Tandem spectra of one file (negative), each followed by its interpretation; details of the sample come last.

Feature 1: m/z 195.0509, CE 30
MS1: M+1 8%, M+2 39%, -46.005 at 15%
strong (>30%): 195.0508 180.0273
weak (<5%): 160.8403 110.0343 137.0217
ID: The ion is C7H7N4O3-. Class: Imidazopyrimidines. Confidence 1.00. RT = 4.4 min

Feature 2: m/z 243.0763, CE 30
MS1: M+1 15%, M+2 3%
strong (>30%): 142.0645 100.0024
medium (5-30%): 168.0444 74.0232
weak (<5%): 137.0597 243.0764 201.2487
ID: Peaks explained: 168.0444 C11H6NO-, 142.0645 C10H8N-, 100.0024 C3H2NO3-, 74.0232 C2H4NO2-. The ion is C13H11N2O3-. Confidence 1.00. RT = 4.5 min

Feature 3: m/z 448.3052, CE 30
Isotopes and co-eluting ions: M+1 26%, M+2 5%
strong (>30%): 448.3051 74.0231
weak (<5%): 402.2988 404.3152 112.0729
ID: Fragment formulas: 402.2988 C25H40NO3-, 74.0231 C2H4NO2-. The ion is C26H42NO5-. Class: Steroids and steroid derivatives. Confidence 1.00. RT = 4.5 min

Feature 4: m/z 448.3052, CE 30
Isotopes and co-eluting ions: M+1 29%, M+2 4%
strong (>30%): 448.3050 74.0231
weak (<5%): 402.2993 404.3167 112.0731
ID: Fragment formulas: 402.2993 C25H40NO3-, 74.0231 C2H4NO2-. The ion is C26H42NO5-. Class: Steroids and steroid derivatives. Confidence 1.00. RT = 4.5 min

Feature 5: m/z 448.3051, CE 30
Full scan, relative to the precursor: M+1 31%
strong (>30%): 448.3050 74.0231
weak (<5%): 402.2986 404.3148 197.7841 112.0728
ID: Peaks explained: 402.2986 C25H40NO3-, 74.0231 C2H4NO2-. The ion is C26H42NO5-. Class: Steroids and steroid derivatives. Confidence 1.00. RT = 4.6 min

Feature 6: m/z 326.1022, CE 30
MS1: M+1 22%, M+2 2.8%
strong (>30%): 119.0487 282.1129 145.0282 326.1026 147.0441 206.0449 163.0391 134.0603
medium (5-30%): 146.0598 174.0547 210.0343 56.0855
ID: Assigned ions: 206.0449 C10H8NO4-, 147.0441 C9H7O2-, 145.0282 C9H5O2-, 119.0487 C8H7O-. [M-H]- of N-Coumaroyltyrosine (C18H17NO5); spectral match. O=C(C=Cc1ccc(O)cc1)NC(Cc1ccc(O)cc1)C(=O)O. Compound class: Organic acids and derivatives > Carboxylic acids and derivatives. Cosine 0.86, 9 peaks. RT = 4.6 min

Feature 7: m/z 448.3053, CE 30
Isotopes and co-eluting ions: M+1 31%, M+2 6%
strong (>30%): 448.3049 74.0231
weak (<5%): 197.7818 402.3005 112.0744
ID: The ion is C26H42NO5-. Class: Steroids and steroid derivatives. Confidence 1.00. RT = 4.6 min

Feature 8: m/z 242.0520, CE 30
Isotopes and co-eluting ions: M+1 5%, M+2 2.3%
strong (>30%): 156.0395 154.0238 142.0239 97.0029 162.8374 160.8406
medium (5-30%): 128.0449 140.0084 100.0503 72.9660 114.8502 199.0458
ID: Fragments: 156.0395 C5H6N3O3-, 154.0238 C5H4N3O3-. Tentative composition C7H8N5O5-. Confidence 0.79. RT = 4.6 min

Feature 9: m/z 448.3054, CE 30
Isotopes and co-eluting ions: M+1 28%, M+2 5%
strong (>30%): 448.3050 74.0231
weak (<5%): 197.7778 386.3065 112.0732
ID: The ion is C26H42NO5-. Class: Steroids and steroid derivatives. Confidence 1.00. RT = 4.7 min

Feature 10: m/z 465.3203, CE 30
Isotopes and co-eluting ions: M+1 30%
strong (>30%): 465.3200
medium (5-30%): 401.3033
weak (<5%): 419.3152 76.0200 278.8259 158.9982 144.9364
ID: The ion is C27H45O6-. Confidence 0.97. RT = 4.7 min

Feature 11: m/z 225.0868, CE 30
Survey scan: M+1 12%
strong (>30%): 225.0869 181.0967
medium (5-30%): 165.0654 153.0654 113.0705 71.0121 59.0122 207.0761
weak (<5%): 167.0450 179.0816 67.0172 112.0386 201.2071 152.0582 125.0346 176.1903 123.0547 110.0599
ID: The ion is C10H13N2O4-. Class: Carboxylic acids and derivatives. Confidence 1.00. RT = 4.7 min

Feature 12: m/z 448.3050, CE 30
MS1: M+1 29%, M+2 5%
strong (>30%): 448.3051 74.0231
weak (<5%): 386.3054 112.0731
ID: [M-H]- of C26H43NO5: Glycoursodeoxycholic acid, CC(CCC(=O)NCC(=O)O)C1CCC2C3C(O)CC4CC(O)CCC4(C)C3CCC12C, or an isomer much like it. Class: Steroids and steroid derivatives. Confidence 0.95. RT = 4.7 min.
Possible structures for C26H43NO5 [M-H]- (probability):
- glycodeoxycholic acid, CC(CCC(=O)NCC(=O)O)C1CCC2C3CCC4CC(O)CCC4(C)C3CC(O)C12C, p=0.30
- Glycoursodeoxycholic acid, CC(CCC(=O)NCC(=O)O)C1CCC2C3C(O)CC4CC(O)CCC4(C)C3CCC12C, p=0.14
- Glycohyodeoxycholic acid, CC(CCC(=O)NCC(=O)O)C1CCC2C3CC(O)C4CC(O)CCC4(C)C3CCC12C, p=0.07
- none of these, p=0.49

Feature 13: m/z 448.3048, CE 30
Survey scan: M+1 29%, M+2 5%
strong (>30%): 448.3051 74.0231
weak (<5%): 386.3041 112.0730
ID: Assigned ions: 386.3041 C25H40NO2-, 74.0231 C2H4NO2-. [M-H]- of C26H43NO5: Glycoursodeoxycholic acid, CC(CCC(=O)NCC(=O)O)C1CCC2C3C(O)CC4CC(O)CCC4(C)C3CCC12C, or an isomer much like it. Class: Steroids and steroid derivatives. Confidence 0.95. RT = 4.8 min.
Possible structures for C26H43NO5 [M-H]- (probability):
- glycodeoxycholic acid, CC(CCC(=O)NCC(=O)O)C1CCC2C3CCC4CC(O)CCC4(C)C3CC(O)C12C, p=0.30
- Glycoursodeoxycholic acid, CC(CCC(=O)NCC(=O)O)C1CCC2C3C(O)CC4CC(O)CCC4(C)C3CCC12C, p=0.14
- Glycohyodeoxycholic acid, CC(CCC(=O)NCC(=O)O)C1CCC2C3CC(O)C4CC(O)CCC4(C)C3CCC12C, p=0.07
- none of these, p=0.49

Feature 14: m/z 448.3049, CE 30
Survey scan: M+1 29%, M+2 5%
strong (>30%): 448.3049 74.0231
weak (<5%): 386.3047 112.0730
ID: [M-H]- of C26H43NO5: Glycoursodeoxycholic acid, CC(CCC(=O)NCC(=O)O)C1CCC2C3C(O)CC4CC(O)CCC4(C)C3CCC12C, or an isomer much like it. Class: Steroids and steroid derivatives. Confidence 0.95. RT = 4.8 min.
Possible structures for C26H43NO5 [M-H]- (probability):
- glycodeoxycholic acid, CC(CCC(=O)NCC(=O)O)C1CCC2C3CCC4CC(O)CCC4(C)C3CC(O)C12C, p=0.30
- Glycoursodeoxycholic acid, CC(CCC(=O)NCC(=O)O)C1CCC2C3C(O)CC4CC(O)CCC4(C)C3CCC12C, p=0.14
- Glycohyodeoxycholic acid, CC(CCC(=O)NCC(=O)O)C1CCC2C3CC(O)C4CC(O)CCC4(C)C3CCC12C, p=0.07
- none of these, p=0.49

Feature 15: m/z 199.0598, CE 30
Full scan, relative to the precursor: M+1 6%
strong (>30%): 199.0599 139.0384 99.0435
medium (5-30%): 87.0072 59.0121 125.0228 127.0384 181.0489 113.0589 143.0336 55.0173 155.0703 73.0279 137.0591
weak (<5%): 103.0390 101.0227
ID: Main product ions: 139.0384 C7H7O3-, 99.0435 C5H7O2-. The ion is best explained as C9H11O5-. RT = 5.0 min

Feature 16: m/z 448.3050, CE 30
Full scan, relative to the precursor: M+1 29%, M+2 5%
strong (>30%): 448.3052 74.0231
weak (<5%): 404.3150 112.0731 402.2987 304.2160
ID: Fragment formulas: 404.3150 C25H42NO3-, 74.0231 C2H4NO2-. The ion is C26H42NO5-. Class: Steroids and steroid derivatives. Confidence 1.00. RT = 5.0 min

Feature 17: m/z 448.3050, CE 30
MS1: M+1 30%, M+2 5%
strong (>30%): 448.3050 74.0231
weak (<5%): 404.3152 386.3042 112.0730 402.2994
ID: Main product ions: 404.3152 C25H42NO3-, 386.3042 C25H40NO2-, 74.0231 C2H4NO2-. The ion is C26H42NO5-. Class: Steroids and steroid derivatives. Confidence 1.00. RT = 5.1 min

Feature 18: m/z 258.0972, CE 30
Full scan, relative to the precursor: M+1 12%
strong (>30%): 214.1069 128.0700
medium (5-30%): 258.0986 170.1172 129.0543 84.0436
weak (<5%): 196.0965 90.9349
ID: Tentative composition C11H16NO6-. Confidence 0.52. RT = 5.1 min.
Possible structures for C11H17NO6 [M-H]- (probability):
- 2-(oxane-2-carbonylamino)pentanedioic acid, O=C(O)CCC(NC(=O)C1CCCCO1)C(=O)O, p=0.05
- O=C(O)CCC(C(=O)O)N1CCCCC1C(=O)O (in silico), p=0.04
- 2-[(2-methyloxolane-2-carbonyl)amino]pentanedioic acid, CC1(C(=O)NC(CCC(=O)O)C(=O)O)CCCO1, p=0.04
- none of these, p=0.87

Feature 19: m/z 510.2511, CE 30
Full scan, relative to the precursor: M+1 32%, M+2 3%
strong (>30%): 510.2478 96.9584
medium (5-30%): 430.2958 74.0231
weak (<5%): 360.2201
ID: Assigned ions: 96.9584 HO4S-, 74.0231 C2H4NO2-. C26H40NO7S-; most likely C26H41NO7S as [M-H]-. No structure assigned. Class: Steroids and steroid derivatives. Confidence 0.99. RT = 5.1 min.
Possible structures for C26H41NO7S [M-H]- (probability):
- CC(CCC(=O)NCC(=O)O)C1CCC2C3CC=C4CC(OS(=O)(=O)O)CCC4(C)C3CCC12C, p=0.49
- none of these, p=0.51

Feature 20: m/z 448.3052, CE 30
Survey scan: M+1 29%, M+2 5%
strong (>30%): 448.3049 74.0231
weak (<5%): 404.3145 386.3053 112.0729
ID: Peaks explained: 404.3145 C25H42NO3-, 74.0231 C2H4NO2-. The ion is C26H42NO5-. Class: Steroids and steroid derivatives. May be an in-source fragment. Confidence 1.00. RT = 5.1 min

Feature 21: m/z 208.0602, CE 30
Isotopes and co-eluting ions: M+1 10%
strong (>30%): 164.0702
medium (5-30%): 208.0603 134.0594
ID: Assigned ions: 164.0702 C9H10NO2-, 134.0594 C8H8NO-. C10H10NO4-; most likely C10H11NO4 as [M-H]-. No structure assigned. Confidence 0.99. RT = 5.1 min

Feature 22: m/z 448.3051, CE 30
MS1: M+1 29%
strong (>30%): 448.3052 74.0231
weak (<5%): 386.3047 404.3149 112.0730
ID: Assigned ions: 386.3047 C25H40NO2-, 74.0231 C2H4NO2-. The ion is C26H42NO5-. Class: Steroids and steroid derivatives. May be an in-source fragment. Confidence 1.00. RT = 5.2 min

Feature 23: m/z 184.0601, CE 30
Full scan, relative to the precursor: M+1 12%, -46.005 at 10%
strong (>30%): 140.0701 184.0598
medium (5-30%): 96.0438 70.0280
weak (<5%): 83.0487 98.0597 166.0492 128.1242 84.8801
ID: Main product ions: 140.0701 C7H10NO2-, 96.0438 C5H6NO-, 83.0487 C5H7O-. The ion is C8H10NO4-. Confidence 1.00. RT = 5.2 min

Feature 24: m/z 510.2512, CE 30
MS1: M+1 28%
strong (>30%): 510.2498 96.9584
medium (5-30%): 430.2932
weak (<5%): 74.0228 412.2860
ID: Main product ions: 430.2932 C26H40NO4-, 96.9584 HO4S-. C26H40NO7S-; most likely C26H41NO7S as [M-H]-. No structure assigned. Class: Steroids and steroid derivatives. Confidence 0.99. RT = 5.2 min.
Possible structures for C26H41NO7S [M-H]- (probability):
- CC(CCC(=O)NCC(=O)O)C1CCC2C3CC=C4CC(OS(=O)(=O)O)CCC4(C)C3CCC12C, p=0.49
- none of these, p=0.51

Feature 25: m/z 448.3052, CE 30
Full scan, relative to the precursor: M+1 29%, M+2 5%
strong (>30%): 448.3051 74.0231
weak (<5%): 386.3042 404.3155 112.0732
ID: Assigned ions: 386.3042 C25H40NO2-, 74.0231 C2H4NO2-. The ion is C26H42NO5-. Class: Steroids and steroid derivatives. May be an in-source fragment. Confidence 1.00. RT = 5.2 min

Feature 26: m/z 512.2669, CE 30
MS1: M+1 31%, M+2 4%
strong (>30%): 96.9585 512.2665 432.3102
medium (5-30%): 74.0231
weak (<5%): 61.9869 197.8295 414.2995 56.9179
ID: Peaks explained: 432.3102 C26H42NO4-, 96.9585 HO4S-, 74.0231 C2H4NO2-. Best structure, with high confidence: Sulfoglycolithocholic acid, CC(CCC(=O)NCC(=O)O)C1CCC2C3CCC4CC(OS(=O)(=O)O)CCC4(C)C3CCC12C (C26H43NO7S, [M-H]-). Class: Steroids and steroid derivatives. Confidence 0.92. RT = 5.2 min.
Possible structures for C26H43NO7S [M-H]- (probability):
- Sulfoglycolithocholic acid, CC(CCC(=O)NCC(=O)O)C1CCC2C3CCC4CC(OS(=O)(=O)O)CCC4(C)C3CCC12C, p=0.92
- none of these, p=0.08

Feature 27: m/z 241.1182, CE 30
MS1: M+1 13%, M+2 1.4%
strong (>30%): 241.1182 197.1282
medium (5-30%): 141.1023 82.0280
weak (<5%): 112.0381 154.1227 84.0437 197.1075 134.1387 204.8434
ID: C11H17N2O4-; most likely C11H18N2O4 as [M-H]-. No structure assigned. Class: Carboxylic acids and derivatives. Confidence 0.99. RT = 5.3 min.
Possible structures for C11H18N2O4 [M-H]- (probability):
- Pyroglutamylleucine, CC(C)CC(NC(=O)C1CCC(=O)N1)C(=O)O, p=0.41
- PyroglutamylIsoleucine, CCC(C)C(NC(=O)C1CCC(=O)N1)C(=O)O, p=0.28
- 2-[(5-oxopyrrolidine-2-carbonyl)amino]hexanoic acid, CCCCC(NC(=O)C1CCC(=O)N1)C(=O)O, p=0.05
- none of these, p=0.26

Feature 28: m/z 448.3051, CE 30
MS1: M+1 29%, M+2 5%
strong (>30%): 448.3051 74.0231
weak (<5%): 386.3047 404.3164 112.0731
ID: Fragment formulas: 386.3047 C25H40NO2-, 74.0231 C2H4NO2-. The ion is C26H42NO5-. Class: Steroids and steroid derivatives. Confidence 1.00. RT = 5.3 min

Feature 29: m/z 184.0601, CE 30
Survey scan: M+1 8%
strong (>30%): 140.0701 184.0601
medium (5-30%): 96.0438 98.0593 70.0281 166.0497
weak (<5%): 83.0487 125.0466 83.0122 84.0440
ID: C8H10NO4-; most likely C8H11NO4 as [M-H]-. No structure assigned. Confidence 0.98. RT = 5.3 min

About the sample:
Source: Homo sapiens
Instrument: Thermo Q Exactive Plus Orbitrap
Preparation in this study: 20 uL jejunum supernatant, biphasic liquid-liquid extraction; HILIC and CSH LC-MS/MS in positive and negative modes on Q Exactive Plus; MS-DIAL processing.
Material: jejunum lumen supernatant
Method: HILIC, negative mode
Time: time point 10
Sample metadata: factor: Time point 10
Study: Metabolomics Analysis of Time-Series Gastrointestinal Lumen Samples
